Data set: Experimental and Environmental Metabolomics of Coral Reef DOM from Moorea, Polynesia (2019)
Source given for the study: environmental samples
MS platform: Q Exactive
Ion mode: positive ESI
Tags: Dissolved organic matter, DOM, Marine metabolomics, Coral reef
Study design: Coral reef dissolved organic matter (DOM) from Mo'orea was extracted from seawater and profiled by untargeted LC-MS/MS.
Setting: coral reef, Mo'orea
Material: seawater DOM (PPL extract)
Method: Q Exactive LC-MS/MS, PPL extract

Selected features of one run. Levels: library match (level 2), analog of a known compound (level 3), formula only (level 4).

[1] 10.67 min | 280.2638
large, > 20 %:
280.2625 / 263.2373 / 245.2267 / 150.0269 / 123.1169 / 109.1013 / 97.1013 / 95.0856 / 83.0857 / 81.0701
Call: Ion formula C18H34NO+; adduct and structure open. (p = 0.99).
Annotated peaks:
81.0701 C6H9+
83.0857 C6H11+
95.0856 C7H11+
97.1013 C7H13+
109.1013 C8H13+
123.1169 C9H15+
245.2267 C18H29+ loss of H2O + NH3
263.2373 C18H31O+ loss of NH3
280.2625 precursor

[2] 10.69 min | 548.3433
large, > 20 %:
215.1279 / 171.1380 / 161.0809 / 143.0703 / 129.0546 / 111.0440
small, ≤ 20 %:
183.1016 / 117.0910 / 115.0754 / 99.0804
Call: Ion C27H50NO10+, likely [M+NH4]+ of C27H46O10; structure open. (p = 0.99).
Annotated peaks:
99.0804 C6H11O+
111.0440 C6H7O2+
115.0754 C6H11O2+
117.0910 C6H13O2+
143.0703 C7H11O3+
161.0809 C7H13O4+
171.1380 C10H19O2+
183.1016 C10H15O3+
215.1279 C11H19O4+

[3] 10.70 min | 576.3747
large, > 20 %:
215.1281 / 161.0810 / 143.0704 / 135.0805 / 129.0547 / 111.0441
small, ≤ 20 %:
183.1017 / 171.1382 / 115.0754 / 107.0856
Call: Ion C29H54NO10+, likely [M+NH4]+ of C29H50O10; structure open. (p = 0.98).
Annotated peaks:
107.0856 C8H11+
111.0441 C6H7O2+
115.0754 C6H11O2+
135.0805 C9H11O+
143.0704 C7H11O3+
161.0810 C7H13O4+
171.1382 C10H19O2+
183.1017 C10H15O3+
215.1281 C11H19O4+

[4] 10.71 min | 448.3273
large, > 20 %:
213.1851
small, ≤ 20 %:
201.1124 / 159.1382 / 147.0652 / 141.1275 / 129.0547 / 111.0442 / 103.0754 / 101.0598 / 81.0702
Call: Ion C23H46NO7+, likely [M+NH4]+ of C23H42O7; structure open. (p = 0.99).
Annotated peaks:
81.0702 C6H9+
101.0598 C5H9O2+
103.0754 C5H11O2+
111.0442 C6H7O2+
141.1275 C9H17O+
159.1382 C9H19O2+
201.1124 C10H17O4+
213.1851 C13H25O2+

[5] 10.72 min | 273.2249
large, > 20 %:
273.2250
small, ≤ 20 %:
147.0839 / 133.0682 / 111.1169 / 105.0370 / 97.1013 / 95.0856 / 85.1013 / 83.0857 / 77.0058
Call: Ion C16H33OS+, likely [M+H]+ of C16H32OS; structure open. (p = 0.90).
Annotated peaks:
77.0058 C2H5OS+
83.0857 C6H11+
85.1013 C6H13+
95.0856 C7H11+
97.1013 C7H13+
105.0370 C4H9OS+
111.1169 C8H15+
133.0682 C6H13OS+
273.2250 precursor

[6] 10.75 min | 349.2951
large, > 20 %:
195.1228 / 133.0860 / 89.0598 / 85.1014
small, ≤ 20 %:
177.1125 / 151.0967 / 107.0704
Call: Ion C19H41O5+, likely [M+H]+ of C19H40O5; structure open. Class: Organooxygen compounds. (p = 0.99).
Possible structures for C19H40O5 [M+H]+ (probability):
2-[2-[2-(2-undecoxyethoxy)ethoxy]ethoxy]ethanol, CCCCCCCCCCCOCCOCCOCCOCCO 0.43
2-[2-[2-[2-(3-methyldecoxy)ethoxy]ethoxy]ethoxy]ethanol, CCCCCCCC(C)CCOCCOCCOCCOCCO 0.06
2-[2-[2-[2-(2-methyldecoxy)ethoxy]ethoxy]ethoxy]ethanol, CCCCCCCCC(C)COCCOCCOCCOCCO 0.05
2-[2-[2-[2-(9-methyldecoxy)ethoxy]ethoxy]ethoxy]ethanol, CC(C)CCCCCCCCOCCOCCOCCOCCO 0.04
2-[2-[2-[2-(4-methyldecoxy)ethoxy]ethoxy]ethoxy]ethanol, CCCCCCC(C)CCCOCCOCCOCCOCCO 0.03
none of these 0.39
Annotated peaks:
85.1014 C6H13+
107.0704 C4H11O3+
151.0967 C6H15O4+
195.1228 C8H19O5+

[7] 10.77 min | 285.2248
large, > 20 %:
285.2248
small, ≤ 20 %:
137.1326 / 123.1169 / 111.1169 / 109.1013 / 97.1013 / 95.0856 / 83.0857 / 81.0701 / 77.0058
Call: Ion C17H33OS+, likely [M+H]+ of C17H32OS; structure open. (p = 0.91).
Annotated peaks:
77.0058 C2H5OS+
81.0701 C6H9+
83.0857 C6H11+
95.0856 C7H11+
97.1013 C7H13+
109.1013 C8H13+
111.1169 C8H15+
123.1169 C9H15+
137.1326 C10H17+
285.2248 precursor

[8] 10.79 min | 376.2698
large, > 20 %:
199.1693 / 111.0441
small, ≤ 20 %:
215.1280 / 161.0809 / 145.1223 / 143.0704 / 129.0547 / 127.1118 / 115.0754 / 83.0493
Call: Ion C19H38NO6+, likely [M+NH4]+ of C19H34O6; structure open. Class: Fatty Acyls. (p = 0.98).
Annotated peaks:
83.0493 C5H7O+
111.0441 C6H7O2+
115.0754 C6H11O2+
127.1118 C8H15O+
143.0704 C7H11O3+
145.1223 C8H17O2+
161.0809 C7H13O4+
199.1693 C12H23O2+
215.1280 C11H19O4+

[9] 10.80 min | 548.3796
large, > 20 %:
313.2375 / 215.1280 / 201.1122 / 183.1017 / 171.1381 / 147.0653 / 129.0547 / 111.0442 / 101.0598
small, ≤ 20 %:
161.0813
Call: Ion C28H54NO9+, likely [M+NH4]+ of C28H50O9; structure open. (p = 0.98).
Annotated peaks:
101.0598 C5H9O2+
111.0442 C6H7O2+
161.0813 C7H13O4+
171.1381 C10H19O2+
183.1017 C10H15O3+
201.1122 C10H17O4+
215.1280 C11H19O4+
313.2375 C18H33O4+

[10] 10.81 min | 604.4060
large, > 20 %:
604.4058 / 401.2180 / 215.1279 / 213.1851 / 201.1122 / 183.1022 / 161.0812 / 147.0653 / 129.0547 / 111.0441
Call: Ion C31H58NO10+, likely [M+NH4]+ of C31H54O10; structure open. (p = 0.95).
Annotated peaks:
111.0441 C6H7O2+
161.0812 C7H13O4+
183.1022 C10H15O3+
201.1122 C10H17O4+
213.1851 C13H25O2+
215.1279 C11H19O4+
401.2180 C20H33O8+
604.4058 precursor

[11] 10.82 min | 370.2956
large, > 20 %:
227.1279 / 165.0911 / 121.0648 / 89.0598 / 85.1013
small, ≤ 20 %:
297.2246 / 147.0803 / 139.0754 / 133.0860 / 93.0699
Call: Ion C21H40NO4+, likely [M+NH4]+ of C21H36O4; structure open. Class: Phenol ethers. (p = 0.99).
Possible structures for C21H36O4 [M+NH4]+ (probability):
CCCCCCC(C)(C)c1ccc(OCCOCCOCCO)cc1 0.29
none of these 0.71
Annotated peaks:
85.1013 C6H13+
93.0699 C7H9+
121.0648 C8H9O+
139.0754 C8H11O2+
165.0911 C10H13O2+
227.1279 C12H19O4+

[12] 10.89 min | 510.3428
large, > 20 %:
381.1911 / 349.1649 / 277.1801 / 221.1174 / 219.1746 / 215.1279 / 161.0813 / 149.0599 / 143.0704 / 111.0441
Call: Ion C28H48NO7+, likely [M+NH4]+ of C28H44O7; structure open. (p = 0.95).
Annotated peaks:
111.0441 C6H7O2+
143.0704 C7H11O3+
149.0599 C9H9O2+
161.0813 C7H13O4+
215.1279 C11H19O4+
219.1746 C15H23O+
221.1174 C13H17O3+
277.1801 C17H25O3+
381.1911 C20H29O7+

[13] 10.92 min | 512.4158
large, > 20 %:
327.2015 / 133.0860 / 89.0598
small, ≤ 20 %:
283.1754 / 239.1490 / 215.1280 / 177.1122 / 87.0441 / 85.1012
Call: Ion C26H58NO8+, likely [M+NH4]+ of C26H54O8; structure open. (p = 0.93).
Possible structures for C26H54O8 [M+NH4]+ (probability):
Dodecylheptaglycol, CCCCCCCCCCCCOCCOCCOCCOCCOCCOCCOCCO 0.30
CCCCCCCCCCC(C)OCCOCCOCCOCCOCCOCCOCCO (in silico) 0.05
none of these 0.65
Annotated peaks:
85.1012 C6H13+
87.0441 C4H7O2+
89.0598 C4H9O2+
133.0860 C6H13O3+
177.1122 C8H17O4+
215.1280 C11H19O4+
239.1490 C10H23O6+
283.1754 C12H27O7+
327.2015 C14H31O8+

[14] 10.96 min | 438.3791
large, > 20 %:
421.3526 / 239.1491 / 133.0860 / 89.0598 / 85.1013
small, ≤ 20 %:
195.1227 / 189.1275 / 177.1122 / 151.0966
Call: Ion C23H52NO6+, likely [M+NH4]+ of C23H48O6; structure open. (p = 0.99).
Possible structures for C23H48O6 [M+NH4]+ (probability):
2-[2-[2-[2-(2-tridecoxyethoxy)ethoxy]ethoxy]ethoxy]ethanol, CCCCCCCCCCCCCOCCOCCOCCOCCOCCO 0.30
none of these 0.70
Annotated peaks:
85.1013 C6H13+
151.0966 C6H15O4+
189.1275 C13H17O+
195.1227 C8H19O5+
239.1491 C10H23O6+
421.3526 C23H49O6+ loss of NH3

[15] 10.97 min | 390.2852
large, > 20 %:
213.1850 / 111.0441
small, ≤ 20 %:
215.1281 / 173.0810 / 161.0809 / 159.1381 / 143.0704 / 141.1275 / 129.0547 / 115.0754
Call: Ion C20H40NO6+, likely [M+NH4]+ of C20H36O6; structure open. (p = 0.99).
Annotated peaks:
111.0441 C6H7O2+
115.0754 C6H11O2+
141.1275 C9H17O+
143.0704 C7H11O3+
159.1381 C9H19O2+
161.0809 C7H13O4+
173.0810 C8H13O4+
213.1850 C13H25O2+
215.1281 C11H19O4+

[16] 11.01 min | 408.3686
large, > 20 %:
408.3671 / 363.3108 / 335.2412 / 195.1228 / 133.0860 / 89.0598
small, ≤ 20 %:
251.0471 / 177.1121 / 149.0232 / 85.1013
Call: Ion C22H50NO5+, likely [M+NH4]+ of C22H46O5; structure open. (p = 0.92).
Possible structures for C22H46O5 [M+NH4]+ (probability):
2-[2-[2-(2-tetradecoxyethoxy)ethoxy]ethoxy]ethanol, CCCCCCCCCCCCCCOCCOCCOCCOCCO 0.23
none of these 0.77
Annotated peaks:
85.1013 C6H13+
195.1228 C8H19O5+
363.3108 C20H43O5+ loss of C2H7N
408.3671 precursor

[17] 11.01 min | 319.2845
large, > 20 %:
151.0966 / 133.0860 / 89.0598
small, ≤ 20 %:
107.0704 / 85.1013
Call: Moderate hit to Triethylene Glycol Monododecyl Ether, CCCCCCCCCCCCOCCOCCOCCO; C18H38O4 as [M+H]+. The formula is firmer than the structure. Chain, branch and double-bond positions are not determined.
Annotated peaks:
85.1013 C6H13+
107.0704 C4H11O3+
151.0966 C6H15O4+

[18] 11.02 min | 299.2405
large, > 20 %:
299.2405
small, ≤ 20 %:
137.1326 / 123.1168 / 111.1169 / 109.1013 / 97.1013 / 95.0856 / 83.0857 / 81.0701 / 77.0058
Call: Ion C18H35OS+, likely [M+H]+ of C18H34OS; structure open. (p = 0.91).
Annotated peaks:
77.0058 C2H5OS+
81.0701 C6H9+
83.0857 C6H11+
95.0856 C7H11+
97.1013 C7H13+
109.1013 C8H13+
111.1169 C8H15+
123.1168 C9H15+
137.1326 C10H17+
299.2405 precursor

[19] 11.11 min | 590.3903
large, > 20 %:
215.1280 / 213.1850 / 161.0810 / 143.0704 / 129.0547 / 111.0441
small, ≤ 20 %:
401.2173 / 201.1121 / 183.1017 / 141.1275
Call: Ion C30H56NO10+, likely [M+NH4]+ of C30H52O10; structure open. (p = 0.99).
Annotated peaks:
111.0441 C6H7O2+
141.1275 C9H17O+
143.0704 C7H11O3+
161.0810 C7H13O4+
183.1017 C10H15O3+
201.1121 C10H17O4+
213.1850 C13H25O2+
215.1280 C11H19O4+
401.2173 C20H33O8+

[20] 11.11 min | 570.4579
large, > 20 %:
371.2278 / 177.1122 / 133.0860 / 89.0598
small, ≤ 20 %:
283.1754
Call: Ion C29H64NO9+, likely [M+NH4]+ of C29H60O9; structure open. Class: Organooxygen compounds. (p = 0.96).
Possible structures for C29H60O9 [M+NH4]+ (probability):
CCCCCCCCCCCC(C)OCCOCCOCCOCCOCCOCCOCCOCCO 0.26
CCCCCCCCCCCCCOCCOCCOCCOCCOCCOCCOCCOCCO 0.14
CCCCCCCCCCC(CC)OCCOCCOCCOCCOCCOCCOCCOCCO (in silico) 0.04
CCCCCCC(CCCCCC)OCCOCCOCCOCCOCCOCCOCCOCCO (in silico) 0.03
none of these 0.53
Annotated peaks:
89.0598 C4H9O2+
133.0860 C6H13O3+
177.1122 C8H17O4+
283.1754 C12H27O7+
371.2278 C16H35O9+

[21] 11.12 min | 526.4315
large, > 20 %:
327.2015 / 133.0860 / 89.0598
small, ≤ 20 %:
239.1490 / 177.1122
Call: Ion C27H60NO8+, likely [M+NH4]+ of C27H56O8; structure open. Class: Organooxygen compounds. (p = 0.99).
Possible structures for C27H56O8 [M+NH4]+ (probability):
CCCCCCCCCCCCCOCCOCCOCCOCCOCCOCCOCCO 0.19
CCCCCCCCCCCC(C)OCCOCCOCCOCCOCCOCCOCCO (in silico) 0.10
none of these 0.71
Annotated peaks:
239.1490 C10H23O6+
327.2015 C14H31O8+

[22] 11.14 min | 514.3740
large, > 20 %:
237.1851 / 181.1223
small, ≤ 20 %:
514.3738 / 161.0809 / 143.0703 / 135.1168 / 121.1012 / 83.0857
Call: Tentative composition C28H52NO7+. (p = 0.83).
Annotated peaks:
83.0857 C6H11+
121.1012 C9H13+
135.1168 C10H15+
143.0703 C7H11O3+
161.0809 C7H13O4+
181.1223 C11H17O2+
237.1851 C15H25O2+
514.3738 precursor

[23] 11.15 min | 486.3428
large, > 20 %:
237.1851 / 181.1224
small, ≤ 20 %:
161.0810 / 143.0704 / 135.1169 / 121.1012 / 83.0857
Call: Ion formula C26H48NO7+; adduct and structure open. (p = 0.99).
Annotated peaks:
83.0857 C6H11+
121.1012 C9H13+
135.1169 C10H15+
143.0704 C7H11O3+
161.0810 C7H13O4+
181.1224 C11H17O2+
237.1851 C15H25O2+

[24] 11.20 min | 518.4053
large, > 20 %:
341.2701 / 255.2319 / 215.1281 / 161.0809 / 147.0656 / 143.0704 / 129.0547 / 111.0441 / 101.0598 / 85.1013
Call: Ion C28H56NO7+, likely [M+NH4]+ of C28H52O7; structure open. Class: Fatty Acyls. (p = 0.97).
Annotated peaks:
85.1013 C6H13+
101.0598 C5H9O2+
111.0441 C6H7O2+
143.0704 C7H11O3+
161.0809 C7H13O4+
215.1281 C11H19O4+
255.2319 C16H31O2+

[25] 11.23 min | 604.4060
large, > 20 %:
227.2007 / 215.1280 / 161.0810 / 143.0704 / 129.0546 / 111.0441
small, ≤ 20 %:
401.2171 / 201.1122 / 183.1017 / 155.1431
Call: Ion C31H58NO10+, likely [M+NH4]+ of C31H54O10; structure open. (p = 1.00).
Annotated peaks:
111.0441 C6H7O2+
143.0704 C7H11O3+
155.1431 C10H19O+
161.0810 C7H13O4+
183.1017 C10H15O3+
201.1122 C10H17O4+
215.1280 C11H19O4+
227.2007 C14H27O2+
401.2171 C20H33O8+

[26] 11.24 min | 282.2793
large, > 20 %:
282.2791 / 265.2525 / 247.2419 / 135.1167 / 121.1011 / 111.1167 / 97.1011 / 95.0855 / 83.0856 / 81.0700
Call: Ion formula C18H36NO+; adduct and structure open. Class: Fatty Acyls. (p = 1.00).
Annotated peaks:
81.0700 C6H9+
83.0856 C6H11+
95.0855 C7H11+
97.1011 C7H13+
111.1167 C8H15+
121.1011 C9H13+
135.1167 C10H15+
247.2419 C18H31+ loss of H2O + NH3
265.2525 C18H33O+ loss of NH3
282.2791 precursor

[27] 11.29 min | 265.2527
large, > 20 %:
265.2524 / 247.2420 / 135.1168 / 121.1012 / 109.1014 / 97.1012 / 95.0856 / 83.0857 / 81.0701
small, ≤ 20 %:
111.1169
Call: Ion formula C18H33O+; adduct and structure open. Class: Fatty Acyls. (p = 1.00).
Annotated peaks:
81.0701 C6H9+
83.0857 C6H11+
95.0856 C7H11+
97.1012 C7H13+
109.1014 C8H13+
111.1169 C8H15+
121.1012 C9H13+
135.1168 C10H15+
247.2420 C18H31+ loss of H2O
265.2524 precursor

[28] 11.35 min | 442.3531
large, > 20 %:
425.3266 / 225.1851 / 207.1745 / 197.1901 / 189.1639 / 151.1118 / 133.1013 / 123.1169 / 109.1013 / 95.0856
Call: Ion C25H48NO5+, likely [M+NH4]+ of C25H44O5; structure open. Class: Fatty Acyls. (p = 0.99).
Annotated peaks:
95.0856 C7H11+
109.1013 C8H13+
123.1169 C9H15+
133.1013 C10H13+
151.1118 C10H15O+
189.1639 C14H21+
197.1901 C13H25O+
207.1745 C14H23O+
225.1851 C14H25O2+
425.3266 C25H45O5+ loss of NH3

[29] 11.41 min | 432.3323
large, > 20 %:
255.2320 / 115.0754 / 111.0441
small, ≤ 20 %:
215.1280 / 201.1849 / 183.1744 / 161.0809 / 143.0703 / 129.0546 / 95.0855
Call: Ion formula C23H46NO6+; adduct and structure open. (p = 0.99).
Annotated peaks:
95.0855 C7H11+
111.0441 C6H7O2+
115.0754 C6H11O2+
143.0703 C7H11O3+
161.0809 C7H13O4+
183.1744 C12H23O+
201.1849 C12H25O2+
215.1280 C11H19O4+
255.2320 C16H31O2+

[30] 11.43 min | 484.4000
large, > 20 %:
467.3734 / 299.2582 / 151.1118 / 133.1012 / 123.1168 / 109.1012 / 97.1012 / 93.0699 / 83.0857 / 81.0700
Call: Ion C28H54NO5+, likely [M+NH4]+ of C28H50O5; structure open. (p = 0.99).
Annotated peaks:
81.0700 C6H9+
83.0857 C6H11+
93.0699 C7H9+
97.1012 C7H13+
109.1012 C8H13+
123.1168 C9H15+
133.1012 C10H13+
151.1118 C10H15O+
299.2582 C18H35O3+
467.3734 C28H51O5+ loss of NH3

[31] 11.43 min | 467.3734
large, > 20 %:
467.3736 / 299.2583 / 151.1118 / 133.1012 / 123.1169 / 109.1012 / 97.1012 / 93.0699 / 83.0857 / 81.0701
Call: Ion formula C28H51O5+; adduct and structure open. (p = 0.91) Possibly an in-source product of 30.
Annotated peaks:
81.0701 C6H9+
83.0857 C6H11+
93.0699 C7H9+
97.1012 C7H13+
109.1012 C8H13+
123.1169 C9H15+
133.1012 C10H13+
151.1118 C10H15O+
299.2583 C18H35O3+
467.3736 precursor

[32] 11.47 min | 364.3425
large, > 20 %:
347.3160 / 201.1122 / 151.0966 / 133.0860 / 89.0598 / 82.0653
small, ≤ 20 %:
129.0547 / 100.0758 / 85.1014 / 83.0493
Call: Ion formula C20H46NO4+; adduct and structure open. Class: Organooxygen compounds. (p = 0.98).
Annotated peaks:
83.0493 C5H7O+
85.1014 C6H13+
151.0966 C6H15O4+
347.3160 C20H43O4+ loss of NH3

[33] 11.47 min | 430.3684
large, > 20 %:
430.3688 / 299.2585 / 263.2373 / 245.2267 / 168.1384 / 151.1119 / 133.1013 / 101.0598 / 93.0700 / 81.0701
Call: Ion formula C28H48NO2+; adduct and structure open. (p = 1.00).
Annotated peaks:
81.0701 C6H9+
93.0700 C7H9+
101.0598 C5H9O2+
133.1013 C10H13+
151.1119 C10H15O+
168.1384 C10H18NO+
245.2267 C18H29+
263.2373 C18H31O+
430.3688 precursor

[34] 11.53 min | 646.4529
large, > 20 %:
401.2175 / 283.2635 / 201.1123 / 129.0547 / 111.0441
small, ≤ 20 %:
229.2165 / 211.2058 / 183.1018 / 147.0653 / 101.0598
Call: Ion C34H64NO10+, likely [M+NH4]+ of C34H60O10; structure open. (p = 0.99).
Annotated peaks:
101.0598 C5H9O2+
111.0441 C6H7O2+
183.1018 C10H15O3+
201.1123 C10H17O4+
211.2058 C14H27O+
229.2165 C14H29O2+
283.2635 C18H35O2+
401.2175 C20H33O8+

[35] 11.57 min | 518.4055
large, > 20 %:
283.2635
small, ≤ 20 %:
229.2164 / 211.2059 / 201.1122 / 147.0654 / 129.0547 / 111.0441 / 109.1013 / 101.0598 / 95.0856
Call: Ion C28H56NO7+, likely [M+NH4]+ of C28H52O7; structure open. (p = 0.98).
Annotated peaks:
95.0856 C7H11+
101.0598 C5H9O2+
109.1013 C8H13+
111.0441 C6H7O2+
201.1122 C10H17O4+
211.2059 C14H27O+
229.2164 C14H29O2+
283.2635 C18H35O2+

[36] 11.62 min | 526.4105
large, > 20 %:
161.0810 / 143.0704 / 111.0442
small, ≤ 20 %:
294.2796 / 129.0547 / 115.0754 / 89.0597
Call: Ion formula C30H56NO6+; adduct and structure open. This ion alone may not settle the call. (p = 0.96).
Annotated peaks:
111.0442 C6H7O2+
115.0754 C6H11O2+
143.0704 C7H11O3+
161.0810 C7H13O4+
294.2796 C19H36NO+

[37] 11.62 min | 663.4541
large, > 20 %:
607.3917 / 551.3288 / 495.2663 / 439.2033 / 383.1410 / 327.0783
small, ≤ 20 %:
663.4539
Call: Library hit: Tris(2,4-di-tert-butylphenyl)phosphate; C42H63O4P; [M+H]+; CC(C)(C)c1ccc(OP(=O)(Oc2ccc(C(C)(C)C)cc2C(C)(C)C)Oc2ccc(C(C)(C)C)cc2C(C)(C)C)c(C(C)(C)C)c1.
Annotated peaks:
383.1410 C22H24O4P+
439.2033 C26H32O4P+
495.2663 C30H40O4P+
551.3288 C34H48O4P+
607.3917 C38H56O4P+ loss of C4H8
663.4539 precursor

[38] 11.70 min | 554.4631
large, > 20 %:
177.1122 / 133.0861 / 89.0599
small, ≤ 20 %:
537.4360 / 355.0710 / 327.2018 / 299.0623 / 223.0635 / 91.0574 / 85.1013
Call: Ion C29H64NO8+, likely [M+NH4]+ of C29H60O8; structure open. Class: Organooxygen compounds. (p = 0.95).
Possible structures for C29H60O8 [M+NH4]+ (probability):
CCCCCCCCCCCCCCCOCCOCCOCCOCCOCCOCCOCCO 0.48
none of these 0.52
Annotated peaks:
85.1013 C6H13+
327.2018 C14H31O8+
537.4360 C29H61O8+ loss of NH3
